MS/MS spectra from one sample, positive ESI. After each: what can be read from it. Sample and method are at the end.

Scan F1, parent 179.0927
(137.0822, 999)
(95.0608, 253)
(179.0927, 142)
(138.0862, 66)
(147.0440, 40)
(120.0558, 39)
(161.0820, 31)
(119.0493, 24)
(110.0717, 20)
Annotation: Composition C8H11N4O+; not identified further. Eluted at 0.0 min.
Peak formulas, by exact mass: m/z 95.0608 C5H7N2+ (loss of C3H4N2O); m/z 137.0822 C6H9N4+ (loss of C2H2O); m/z 179.0927 precursor

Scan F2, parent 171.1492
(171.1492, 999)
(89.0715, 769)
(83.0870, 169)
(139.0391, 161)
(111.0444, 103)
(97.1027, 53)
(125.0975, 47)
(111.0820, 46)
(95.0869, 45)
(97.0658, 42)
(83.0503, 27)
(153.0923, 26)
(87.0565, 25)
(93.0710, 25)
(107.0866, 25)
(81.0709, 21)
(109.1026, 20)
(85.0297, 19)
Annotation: Likely formula C9H18N2O ([M+H]+, ion C9H19N2O+). Eluted at 0.1 min.
Peak formulas, by exact mass: m/z 89.0715 C3H9N2O+ (loss of C6H10); m/z 97.0658 C6H9O+ (loss of C3H10N2); m/z 171.1492 precursor
Ranked candidates for C9H18N2O [M+H]+: 3-Cyclohexyl-1,1-dimethylurea, CN(C)C(=O)NC1CCCCC1, p=25%; 1-Cyclohexyl-3-ethylurea, CCNC(=O)NC1CCCCC1, p=5%; none of these, p=70%

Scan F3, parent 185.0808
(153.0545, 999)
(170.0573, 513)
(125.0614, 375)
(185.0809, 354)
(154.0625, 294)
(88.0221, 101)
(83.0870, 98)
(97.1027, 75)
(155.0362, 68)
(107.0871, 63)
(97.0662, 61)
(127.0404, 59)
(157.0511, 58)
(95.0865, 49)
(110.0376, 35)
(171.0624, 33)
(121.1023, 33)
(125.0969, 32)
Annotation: Likely formula C9H12O4 ([M+H]+, ion C9H13O4+). Eluted at 0.1 min.
Peak formulas, by exact mass: m/z 95.0865 C7H11+ (loss of C2H2O4); m/z 153.0545 C8H9O3+ (loss of CH4O); m/z 154.0625 C8H10O3+•; m/z 170.0573 C8H10O4+•; m/z 185.0809 precursor

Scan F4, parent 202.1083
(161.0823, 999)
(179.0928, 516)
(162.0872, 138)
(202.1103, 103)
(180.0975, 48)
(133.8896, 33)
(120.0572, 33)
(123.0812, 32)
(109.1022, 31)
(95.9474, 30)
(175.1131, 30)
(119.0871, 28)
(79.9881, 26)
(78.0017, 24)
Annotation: Composition C10H12N5+; not identified further. Eluted at 0.1 min.
Peak formulas, by exact mass: m/z 161.0823 C8H9N4+ (loss of C2H3N); m/z 202.1103 precursor

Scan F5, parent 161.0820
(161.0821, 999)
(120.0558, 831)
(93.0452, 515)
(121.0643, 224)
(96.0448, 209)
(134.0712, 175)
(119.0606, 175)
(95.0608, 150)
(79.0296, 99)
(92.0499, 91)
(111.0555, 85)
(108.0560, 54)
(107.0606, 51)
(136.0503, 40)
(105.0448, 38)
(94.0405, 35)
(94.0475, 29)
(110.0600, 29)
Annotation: Composition C8H9N4+; not identified further. Eluted at 0.4 min.
Peak formulas, by exact mass: m/z 79.0296 C4H3N2+ (loss of C4H6N2); m/z 92.0499 C6H6N+ (loss of C2H3N3); m/z 93.0452 C5H5N2+ (loss of C3H4N2); m/z 94.0405 C4H4N3+ (loss of C4H5N); m/z 95.0608 C5H7N2+ (loss of C3H2N2); m/z 105.0448 C6H5N2+ (loss of C2H4N2); m/z 107.0606 C6H7N2+ (loss of C2H2N2); m/z 108.0560 C5H6N3+ (loss of C3H3N); m/z 119.0606 C7H7N2+ (loss of CH2N2); m/z 120.0558 C6H6N3+ (loss of C2H3N); m/z 121.0643 C6H7N3+•; m/z 134.0712 C7H8N3+ (loss of HCN); m/z 161.0821 precursor

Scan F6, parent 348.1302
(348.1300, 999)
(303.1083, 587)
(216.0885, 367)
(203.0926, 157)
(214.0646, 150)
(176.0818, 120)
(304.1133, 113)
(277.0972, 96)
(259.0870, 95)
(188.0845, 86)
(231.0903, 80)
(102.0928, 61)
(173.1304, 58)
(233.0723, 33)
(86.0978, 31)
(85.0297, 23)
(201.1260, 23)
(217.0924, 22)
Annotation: [M+H]+ of C15H17N5O5: Kinetin Riboside, OCC1OC(n2cnc3c(NCc4ccco4)ncnc32)C(O)C1O, or an isomer much like it. Eluted at 0.6 min.
Peak formulas, by exact mass: m/z 176.0818 C9H10N3O+; m/z 188.0845 C12H12O2+•; m/z 216.0885 C10H10N5O+; m/z 231.0903 C13H13NO3+•; m/z 259.0870 C15H9N5+•; m/z 277.0972 C15H11N5O+•; m/z 303.1083 C14H15N4O4+ (loss of CH3NO); m/z 348.1300 precursor
Ranked candidates for C15H17N5O5 [M+H]+: Kinetin Riboside, OCC1OC(n2cnc3c(NCc4ccco4)ncnc32)C(O)C1O, p=48%; CC#Cc1nc(N)c2c(C(N)=O)cn(C3OC(CO)C(O)C3O)c2n1, p=6%; none of these, p=46%

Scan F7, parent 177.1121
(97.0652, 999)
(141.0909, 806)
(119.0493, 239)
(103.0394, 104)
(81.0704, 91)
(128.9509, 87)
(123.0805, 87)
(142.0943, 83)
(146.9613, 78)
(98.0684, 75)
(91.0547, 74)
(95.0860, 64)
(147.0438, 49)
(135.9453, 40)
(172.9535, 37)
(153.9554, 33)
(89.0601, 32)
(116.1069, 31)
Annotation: Likely formula C8H16O4 ([M+H]+, ion C8H17O4+). Eluted at 0.7 min.
Peak formulas, by exact mass: m/z 81.0704 C6H9+ (loss of C2H8O4); m/z 91.0547 C7H7+ (loss of CH10O4); m/z 95.0860 C7H11+ (loss of CH6O4); m/z 97.0652 C6H9O+ (loss of C2H8O3); m/z 103.0394 C4H7O3+ (loss of C4H10O); m/z 123.0805 C8H11O+ (loss of 3 H2O); m/z 141.0909 C8H13O2+ (loss of 2 H2O)
Ranked candidates for C8H16O4 [M+H]+: CC(O)C1(O)CCC(O)OC1C (in silico), p=18%; 2,3-Dihydropyrenophorolic acid, CC(O)CCC(O)CCC(=O)O, p=4%; none of these, p=78%

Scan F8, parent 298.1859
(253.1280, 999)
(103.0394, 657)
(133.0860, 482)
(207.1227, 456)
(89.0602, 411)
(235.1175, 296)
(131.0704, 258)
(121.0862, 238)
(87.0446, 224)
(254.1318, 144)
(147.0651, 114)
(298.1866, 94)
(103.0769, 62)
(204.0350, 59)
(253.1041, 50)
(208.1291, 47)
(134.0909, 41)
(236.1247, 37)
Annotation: Likely formula C12H24O7 ([M+NH4]+, ion C12H28NO7+). Class: Carboxylic acids and derivatives. Eluted at 0.8 min.
Peak formulas, by exact mass: m/z 87.0446 C4H7O2+; m/z 89.0602 C4H9O2+; m/z 103.0394 C4H7O3+; m/z 121.0862 C5H13O3+; m/z 131.0704 C6H11O3+; m/z 147.0651 C6H11O4+; m/z 207.1227 C9H19O5+ (loss of C3H9NO2); m/z 235.1175 C10H19O6+ (loss of C2H9NO); m/z 253.1280 C10H21O7+ (loss of C2H7N); m/z 298.1866 precursor
Ranked candidates for C12H24O7 [M+NH4]+: CCOC(=O)COCCOCCOCCOCCO, p=48%; none of these, p=52%

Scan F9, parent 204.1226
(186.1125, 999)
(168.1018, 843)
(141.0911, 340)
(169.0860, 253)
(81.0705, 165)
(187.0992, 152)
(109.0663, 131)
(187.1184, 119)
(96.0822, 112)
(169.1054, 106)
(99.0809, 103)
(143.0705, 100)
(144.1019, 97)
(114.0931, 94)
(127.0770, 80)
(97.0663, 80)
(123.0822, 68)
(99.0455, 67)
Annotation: Composition C9H18NO4+; not identified further. Eluted at 0.9 min.
Peak formulas, by exact mass: m/z 81.0705 C6H9+; m/z 99.0809 C6H11O+; m/z 141.0911 C8H13O2+ (loss of CH5NO2); m/z 143.0705 C7H11O3+ (loss of C2H7NO); m/z 144.1019 C7H14NO2+ (loss of C2H4O2); m/z 168.1018 C9H14NO2+ (loss of 2 H2O); m/z 169.0860 C9H13O3+ (loss of H2O + NH3); m/z 186.1125 C9H16NO3+ (loss of H2O)

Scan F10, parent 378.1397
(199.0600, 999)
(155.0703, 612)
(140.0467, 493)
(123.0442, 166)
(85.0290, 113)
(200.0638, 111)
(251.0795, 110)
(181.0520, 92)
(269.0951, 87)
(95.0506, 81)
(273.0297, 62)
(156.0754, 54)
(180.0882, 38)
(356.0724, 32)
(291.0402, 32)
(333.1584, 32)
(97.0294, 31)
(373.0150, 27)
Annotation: [M+NH4]+ of C15H20O10: Glucosyringic acid, COc1cc(C(=O)O)cc(OC)c1OC1OC(CO)C(O)C(O)C1O, or an isomer much like it. Eluted at 1.0 min.
Peak formulas, by exact mass: m/z 85.0290 C4H5O2+; m/z 123.0442 C7H7O2+; m/z 140.0467 C7H8O3+•; m/z 155.0703 C8H11O3+; m/z 199.0600 C9H11O5+; m/z 251.0795 C12H13NO5+•
Ranked candidates for C15H20O10 [M+NH4]+: Glucosyringic acid, COc1cc(C(=O)O)cc(OC)c1OC1OC(CO)C(O)C(O)C1O, p=40%; Benzoic acid + 1O, 2MeO, O-Hex, COc1cc(C(=O)OC2OC(CO)C(O)C(O)C2O)cc(OC)c1O, p=12%; none of these, p=48%

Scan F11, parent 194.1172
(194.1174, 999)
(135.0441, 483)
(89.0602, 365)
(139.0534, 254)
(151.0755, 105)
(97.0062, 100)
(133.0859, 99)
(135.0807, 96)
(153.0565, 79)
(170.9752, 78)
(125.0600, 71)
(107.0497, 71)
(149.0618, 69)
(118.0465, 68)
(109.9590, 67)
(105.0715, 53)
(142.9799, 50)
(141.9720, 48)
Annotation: Composition C11H16NO2+; not identified further. Eluted at 1.0 min.
Peak formulas, by exact mass: m/z 107.0497 C7H7O+ (loss of C4H9NO); m/z 125.0600 C7H9O2+ (loss of C4H7N); m/z 135.0441 C8H7O2+ (loss of C3H9N); m/z 135.0807 C9H11O+ (loss of C2H5NO); m/z 151.0755 C9H11O2+ (loss of C2H5N); m/z 194.1174 precursor

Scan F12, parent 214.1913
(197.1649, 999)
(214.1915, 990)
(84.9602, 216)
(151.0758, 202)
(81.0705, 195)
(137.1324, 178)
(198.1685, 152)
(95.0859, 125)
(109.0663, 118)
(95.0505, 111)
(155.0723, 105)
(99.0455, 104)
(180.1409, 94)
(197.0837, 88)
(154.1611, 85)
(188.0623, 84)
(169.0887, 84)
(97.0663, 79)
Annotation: Likely formula C11H23N3O ([M+H]+, ion C11H24N3O+). Eluted at 1.2 min.
Peak formulas, by exact mass: m/z 81.0705 C6H9+; m/z 95.0859 C7H11+; m/z 137.1324 C10H17+ (loss of CH7N3O); m/z 197.1649 C11H21N2O+ (loss of NH3); m/z 214.1915 precursor
Ranked candidates for C11H23N3O [M+H]+: (5-amino-1,3,3-trimethylcyclohexyl)methylurea, CC1(C)CC(N)CC(C)(CNC(N)=O)C1, p=23%; [3-(aminomethyl)-3,5,5-trimethylcyclohexyl]urea, CC1(C)CC(NC(N)=O)CC(C)(CN)C1, p=4%; none of these, p=73%

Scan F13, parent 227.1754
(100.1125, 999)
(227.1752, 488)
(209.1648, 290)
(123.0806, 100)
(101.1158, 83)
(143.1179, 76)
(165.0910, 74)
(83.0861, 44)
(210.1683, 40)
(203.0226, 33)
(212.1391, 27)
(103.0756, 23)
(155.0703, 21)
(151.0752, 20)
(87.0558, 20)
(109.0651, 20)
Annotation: Composition C12H23N2O2+; not identified further. Eluted at 1.4 min.
Peak formulas, by exact mass: m/z 83.0861 C6H11+; m/z 100.1125 C6H14N+; m/z 123.0806 C8H11O+; m/z 143.1179 C7H15N2O+ (loss of C5H8O); m/z 209.1648 C12H21N2O+ (loss of H2O); m/z 227.1752 precursor

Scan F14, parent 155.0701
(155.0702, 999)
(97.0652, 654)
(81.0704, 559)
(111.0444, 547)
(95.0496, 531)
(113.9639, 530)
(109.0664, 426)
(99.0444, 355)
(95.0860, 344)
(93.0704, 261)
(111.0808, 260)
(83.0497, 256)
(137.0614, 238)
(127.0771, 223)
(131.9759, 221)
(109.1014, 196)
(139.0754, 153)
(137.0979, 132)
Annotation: Composition C8H11O3+; not identified further. Possibly formed in the source. Eluted at 1.4 min.
Peak formulas, by exact mass: m/z 81.0704 C6H9+ (loss of C2H2O3); m/z 83.0497 C5H7O+ (loss of C3H4O2); m/z 93.0704 C7H9+ (loss of CH2O3); m/z 95.0496 C6H7O+ (loss of C2H4O2); m/z 97.0652 C6H9O+ (loss of C2H2O2); m/z 99.0444 C5H7O2+ (loss of C3H4O); m/z 111.0444 C6H7O2+ (loss of C2H4O); m/z 111.0808 C7H11O+ (loss of CO2); m/z 155.0702 precursor

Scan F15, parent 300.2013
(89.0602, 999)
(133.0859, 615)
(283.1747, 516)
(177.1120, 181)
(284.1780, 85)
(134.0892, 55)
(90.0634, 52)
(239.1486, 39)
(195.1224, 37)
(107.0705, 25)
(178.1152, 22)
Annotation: Best structure, with high confidence: Hexaethylene glycol, OCCOCCOCCOCCOCCOCCO (C12H26O7, [M+NH4]+). Eluted at 1.5 min.
Peak formulas, by exact mass: m/z 89.0602 C4H9O2+ (*CCOCCO); m/z 283.1747 C12H27O7+ (loss of NH3)
Ranked candidates for C12H26O7 [M+NH4]+: Hexaethylene glycol, OCCOCCOCCOCCOCCOCCO, p=94%; none of these, p=6%

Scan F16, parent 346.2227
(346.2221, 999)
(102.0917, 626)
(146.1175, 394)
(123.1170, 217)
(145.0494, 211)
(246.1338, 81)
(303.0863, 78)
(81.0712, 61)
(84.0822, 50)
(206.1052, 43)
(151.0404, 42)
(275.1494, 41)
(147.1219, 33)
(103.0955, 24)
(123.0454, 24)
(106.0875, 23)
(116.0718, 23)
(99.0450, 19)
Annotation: Likely formula C17H31NO6 ([M+H]+, ion C17H32NO6+). Eluted at 1.5 min.
Peak formulas, by exact mass: m/z 102.0917 C5H12NO+; m/z 123.1170 C9H15+; m/z 145.0494 C6H9O4+; m/z 146.1175 C7H16NO2+; m/z 246.1338 C11H20NO5+; m/z 275.1494 C13H23O6+ (loss of C4H9N); m/z 346.2221 precursor
Ranked candidates for C17H31NO6 [M+H]+: CC1(C)CC(O)CC(C)(C)N1CCOCCOC(=O)CCC(=O)O (in silico), p=15%; none of these, p=85%

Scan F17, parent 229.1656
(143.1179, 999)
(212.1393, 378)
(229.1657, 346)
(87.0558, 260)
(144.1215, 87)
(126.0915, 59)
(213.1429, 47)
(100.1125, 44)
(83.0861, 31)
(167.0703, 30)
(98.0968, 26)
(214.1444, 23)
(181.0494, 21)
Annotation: Likely formula C10H20N4O2 ([M+H]+, ion C10H21N4O2+). Eluted at 1.5 min.
Peak formulas, by exact mass: m/z 87.0558 C3H7N2O+; m/z 100.1125 C6H14N+; m/z 126.0915 C7H12NO+; m/z 143.1179 C7H15N2O+ (loss of C3H6N2O); m/z 212.1393 C10H18N3O2+ (loss of NH3); m/z 229.1657 precursor
Ranked candidates for C10H20N4O2 [M+H]+: NCCCCCCNC(=O)N1CCNC1=O (in silico), p=16%; O=C1NCCCCCCNC(=O)NCCN1 (in silico), p=4%; none of these, p=80%

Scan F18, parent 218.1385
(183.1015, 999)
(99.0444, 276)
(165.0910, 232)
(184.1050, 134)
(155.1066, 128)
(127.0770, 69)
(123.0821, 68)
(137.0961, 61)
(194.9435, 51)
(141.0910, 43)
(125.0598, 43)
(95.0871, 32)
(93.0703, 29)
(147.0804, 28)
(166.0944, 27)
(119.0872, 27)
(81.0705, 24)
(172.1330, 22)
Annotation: Likely formula C10H16O4 ([M+NH4]+, ion C10H20NO4+). Eluted at 1.5 min.
Peak formulas, by exact mass: m/z 99.0444 C5H7O2+; m/z 125.0598 C7H9O2+ (loss of C3H11NO2); m/z 137.0961 C9H13O+ (loss of CH7NO3); m/z 141.0910 C8H13O2+ (loss of C2H7NO2); m/z 155.1066 C9H15O2+ (loss of CH5NO2); m/z 165.0910 C10H13O2+ (loss of 2 H2O + NH3); m/z 183.1015 C10H15O3+ (loss of H2O + NH3)
Ranked candidates for C10H16O4 [M+NH4]+: 6,9-dioxo-decanoic acid, CC(=O)CCC(=O)CCCCC(=O)O, p=18%; none of these, p=82%

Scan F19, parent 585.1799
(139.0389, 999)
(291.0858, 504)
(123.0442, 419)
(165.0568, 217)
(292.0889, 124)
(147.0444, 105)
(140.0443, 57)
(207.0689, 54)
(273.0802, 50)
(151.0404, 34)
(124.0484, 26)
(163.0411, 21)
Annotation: Composition C26H33O15+; not identified further. Class: Flavonoids. Eluted at 1.6 min.
Peak formulas, by exact mass: m/z 123.0442 C7H7O2+; m/z 139.0389 C7H7O3+; m/z 147.0444 C9H7O2+; m/z 291.0858 C15H15O6+

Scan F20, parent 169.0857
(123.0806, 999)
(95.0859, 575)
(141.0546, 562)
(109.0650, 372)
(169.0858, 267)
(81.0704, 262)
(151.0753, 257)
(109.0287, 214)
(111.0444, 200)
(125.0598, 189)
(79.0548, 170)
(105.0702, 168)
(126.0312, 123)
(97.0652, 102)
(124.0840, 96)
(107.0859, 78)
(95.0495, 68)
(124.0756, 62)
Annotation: Composition C9H13O3+; not identified further. Eluted at 1.6 min.
Peak formulas, by exact mass: m/z 79.0548 C6H7+ (loss of C3H6O3); m/z 81.0704 C6H9+ (loss of C3H4O3); m/z 95.0495 C6H7O+ (loss of C3H6O2); m/z 95.0859 C7H11+ (loss of C2H2O3); m/z 97.0652 C6H9O+ (loss of C3H4O2); m/z 105.0702 C8H9+ (loss of CH2O2 + H2O); m/z 107.0859 C8H11+ (loss of CH2O3); m/z 109.0287 C6H5O2+ (loss of C3H8O); m/z 109.0650 C7H9O+ (loss of C2H4O2); m/z 111.0444 C6H7O2+ (loss of C3H6O); m/z 123.0806 C8H11O+ (loss of CH2O2); m/z 125.0598 C7H9O2+ (loss of C2H4O); m/z 126.0312 C6H6O3+•; m/z 141.0546 C7H9O3+ (loss of C2H4); m/z 151.0753 C9H11O2+ (loss of H2O); m/z 169.0858 precursor

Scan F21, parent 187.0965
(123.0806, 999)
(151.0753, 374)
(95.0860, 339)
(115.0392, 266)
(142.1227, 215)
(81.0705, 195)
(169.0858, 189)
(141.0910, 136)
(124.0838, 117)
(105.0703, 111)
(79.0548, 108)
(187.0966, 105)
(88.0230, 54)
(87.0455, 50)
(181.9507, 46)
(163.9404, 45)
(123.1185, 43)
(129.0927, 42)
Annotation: Likely formula C9H14O4 ([M+H]+, ion C9H15O4+). Eluted at 1.6 min.
Peak formulas, by exact mass: m/z 79.0548 C6H7+; m/z 81.0705 C6H9+; m/z 95.0860 C7H11+ (loss of C2H4O4); m/z 105.0703 C8H9+ (loss of CH6O4); m/z 115.0392 C5H7O3+ (loss of C4H8O); m/z 123.0806 C8H11O+ (loss of CH2O2 + H2O); m/z 141.0910 C8H13O2+ (loss of CH2O2); m/z 151.0753 C9H11O2+ (loss of 2 H2O); m/z 169.0858 C9H13O3+ (loss of H2O); m/z 187.0966 precursor

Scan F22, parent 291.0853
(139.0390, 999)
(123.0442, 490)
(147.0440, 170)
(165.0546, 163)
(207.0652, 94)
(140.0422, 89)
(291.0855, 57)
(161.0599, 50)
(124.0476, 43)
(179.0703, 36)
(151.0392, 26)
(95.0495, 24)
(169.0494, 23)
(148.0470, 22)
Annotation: C15H14O6, seen as [M+H]+. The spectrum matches epicatechin, c1c(C2Oc3cc(O)cc(O)c3CC2O)ccc(O)c1O (MSI level 2). The spectrum does not separate it from 3`,4,4`,5,7-Pentahydroxyflavan (Oc1cc(O)c2c(c1)OC(c1ccc(O)c(O)c1)CC2O). Possibly an in-source product of F19. Eluted at 1.6 min.
Peak formulas, by exact mass: m/z 95.0495 C6H7O+; m/z 123.0442 C7H7O2+; m/z 139.0390 C7H7O3+; m/z 147.0440 C9H7O2+; m/z 151.0392 C8H7O3+; m/z 161.0599 C10H9O2+; m/z 165.0546 C9H9O3+; m/z 169.0494 C8H9O4+; m/z 179.0703 C10H11O3+; m/z 207.0652 C11H11O4+ (loss of C4H4O2); m/z 291.0855 precursor

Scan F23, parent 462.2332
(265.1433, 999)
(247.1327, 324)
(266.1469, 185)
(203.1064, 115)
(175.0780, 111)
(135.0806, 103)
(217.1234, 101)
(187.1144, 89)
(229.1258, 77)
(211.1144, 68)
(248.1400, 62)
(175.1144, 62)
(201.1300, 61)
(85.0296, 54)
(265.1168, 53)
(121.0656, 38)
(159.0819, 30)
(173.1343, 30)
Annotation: Likely formula C21H32O10 ([M+NH4]+, ion C21H36NO10+). Eluted at 1.6 min.
Peak formulas, by exact mass: m/z 135.0806 C9H11O+; m/z 203.1064 C13H15O2+; m/z 217.1234 C14H17O2+; m/z 247.1327 C15H19O3+; m/z 265.1433 C15H21O4+
Ranked candidates for C21H32O10 [M+NH4]+: dihydrophaseic acid 4-O-glucoside, CC(C=CC1(O)C2(C)COC1(C)CC(OC1OC(CO)C(O)C(O)C1O)C2)=CC(=O)O, p=28%; CC1C2(OC3OC(CO)C(O)C(O)C3O)CC34CC(=O)OC3(CC(O)C4C)C1(C)CO2, p=5%; none of these, p=67%

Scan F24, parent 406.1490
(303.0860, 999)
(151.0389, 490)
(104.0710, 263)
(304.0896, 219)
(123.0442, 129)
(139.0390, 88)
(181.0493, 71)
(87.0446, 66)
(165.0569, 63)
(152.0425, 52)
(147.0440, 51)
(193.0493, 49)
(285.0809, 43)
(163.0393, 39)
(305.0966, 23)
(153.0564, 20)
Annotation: Likely formula C20H23NO8 ([M+H]+, ion C20H24NO8+). Class: Flavonoids. Eluted at 1.6 min.
Peak formulas, by exact mass: m/z 87.0446 C4H7O2+; m/z 104.0710 C4H10NO2+; m/z 123.0442 C7H7O2+; m/z 139.0390 C7H7O3+; m/z 147.0440 C9H7O2+; m/z 151.0389 C8H7O3+; m/z 181.0493 C9H9O4+; m/z 193.0493 C10H9O4+; m/z 303.0860 C16H15O6+
Ranked candidates for C20H23NO8 [M+H]+: O=C(O)CCCNCc1c(O)cc(O)c2c1OC(c1ccc(O)c(O)c1)C(O)C2 (in silico), p=20%; none of these, p=80%

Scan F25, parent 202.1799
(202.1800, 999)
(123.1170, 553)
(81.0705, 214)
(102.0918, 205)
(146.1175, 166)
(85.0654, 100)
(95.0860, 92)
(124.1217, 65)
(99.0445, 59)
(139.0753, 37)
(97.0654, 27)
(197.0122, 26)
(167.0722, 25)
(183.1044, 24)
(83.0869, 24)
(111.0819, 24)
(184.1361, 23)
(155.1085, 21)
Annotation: Composition C11H24NO2+; not identified further. Eluted at 1.6 min.
Peak formulas, by exact mass: m/z 81.0705 C6H9+; m/z 85.0654 C5H9O+; m/z 95.0860 C7H11+; m/z 97.0654 C6H9O+; m/z 99.0445 C5H7O2+; m/z 123.1170 C9H15+ (loss of C2H9NO2); m/z 202.1800 precursor

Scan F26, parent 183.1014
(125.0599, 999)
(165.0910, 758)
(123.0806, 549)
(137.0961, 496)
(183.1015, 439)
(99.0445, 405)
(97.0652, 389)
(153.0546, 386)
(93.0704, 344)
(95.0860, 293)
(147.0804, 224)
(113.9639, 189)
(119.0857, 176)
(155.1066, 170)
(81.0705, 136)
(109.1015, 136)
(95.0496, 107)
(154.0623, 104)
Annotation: Composition C10H15O3+; not identified further. Eluted at 1.6 min.
Peak formulas, by exact mass: m/z 81.0705 C6H9+; m/z 93.0704 C7H9+ (loss of C3H6O3); m/z 95.0496 C6H7O+ (loss of C4H8O2); m/z 95.0860 C7H11+ (loss of C3H4O3); m/z 97.0652 C6H9O+ (loss of C4H6O2); m/z 99.0445 C5H7O2+ (loss of C5H8O); m/z 109.1015 C8H13+ (loss of C2H2O3); m/z 119.0857 C9H11+ (loss of CH2O2 + H2O); m/z 123.0806 C8H11O+ (loss of C2H4O2); m/z 125.0599 C7H9O2+ (loss of C3H6O); m/z 137.0961 C9H13O+ (loss of CH2O2); m/z 147.0804 C10H11O+ (loss of 2 H2O); m/z 153.0546 C8H9O3+ (loss of C2H6); m/z 154.0623 C8H10O3+•; m/z 155.1066 C9H15O2+ (loss of CO); m/z 165.0910 C10H13O2+ (loss of H2O); m/z 183.1015 precursor

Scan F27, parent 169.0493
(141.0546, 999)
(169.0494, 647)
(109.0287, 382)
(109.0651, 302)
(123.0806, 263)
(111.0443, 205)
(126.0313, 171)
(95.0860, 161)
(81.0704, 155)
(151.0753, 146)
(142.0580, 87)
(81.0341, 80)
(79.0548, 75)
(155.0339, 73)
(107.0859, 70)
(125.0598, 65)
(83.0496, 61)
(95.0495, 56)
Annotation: Composition C8H9O4+; not identified further. Eluted at 1.6 min.
Peak formulas, by exact mass: m/z 79.0548 C6H7+ (loss of C2H2O4); m/z 81.0341 C5H5O+ (loss of C3H4O3); m/z 81.0704 C6H9+ (loss of C2O4); m/z 83.0496 C5H7O+ (loss of C3H2O3); m/z 95.0495 C6H7O+ (loss of C2H2O3); m/z 109.0287 C6H5O2+ (loss of C2H4O2); m/z 111.0443 C6H7O2+ (loss of C2H2O2); m/z 125.0598 C7H9O2+ (loss of CO2); m/z 126.0313 C6H6O3+•; m/z 141.0546 C7H9O3+ (loss of CO); m/z 155.0339 C7H7O4+ (loss of CH2); m/z 169.0494 precursor

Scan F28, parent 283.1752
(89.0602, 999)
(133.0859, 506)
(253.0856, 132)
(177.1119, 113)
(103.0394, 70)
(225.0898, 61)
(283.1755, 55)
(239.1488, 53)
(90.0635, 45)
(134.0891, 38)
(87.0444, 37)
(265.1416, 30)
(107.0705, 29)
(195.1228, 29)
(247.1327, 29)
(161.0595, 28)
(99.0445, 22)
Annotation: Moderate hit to Hexaethylene glycol, OCCOCCOCCOCCOCCOCCO; C12H26O7 as [M+H]+. The formula is firmer than the structure. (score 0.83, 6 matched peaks). Eluted at 1.7 min.
Peak formulas, by exact mass: m/z 87.0444 C4H7O2+; m/z 89.0602 C4H9O2+; m/z 177.1119 C8H17O4+; m/z 195.1228 C8H19O5+ (loss of C4H8O2); m/z 239.1488 C10H23O6+ (loss of C2H4O); m/z 283.1755 precursor

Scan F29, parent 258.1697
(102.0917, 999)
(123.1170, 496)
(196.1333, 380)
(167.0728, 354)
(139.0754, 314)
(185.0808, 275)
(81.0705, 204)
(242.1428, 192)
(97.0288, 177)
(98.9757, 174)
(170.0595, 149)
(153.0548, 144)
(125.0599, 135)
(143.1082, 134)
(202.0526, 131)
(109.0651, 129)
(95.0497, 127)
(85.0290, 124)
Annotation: Composition C13H24NO4+; not identified further. Eluted at 1.7 min.
Peak formulas, by exact mass: m/z 81.0705 C6H9+; m/z 85.0290 C4H5O2+; m/z 95.0497 C6H7O+; m/z 97.0288 C5H5O2+; m/z 109.0651 C7H9O+; m/z 123.1170 C9H15+; m/z 125.0599 C7H9O2+; m/z 139.0754 C8H11O2+; m/z 185.0808 C9H13O4+ (loss of C4H11N); m/z 196.1333 C11H18NO2+ (loss of C2H6O2)

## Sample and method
Source given for the study: environmental samples
MS platform: Q Exactive
Preparation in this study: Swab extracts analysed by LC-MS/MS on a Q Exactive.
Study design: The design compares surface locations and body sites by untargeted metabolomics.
Area: passenger
Material: car surface swab
Study: MS Human habitat Group 3
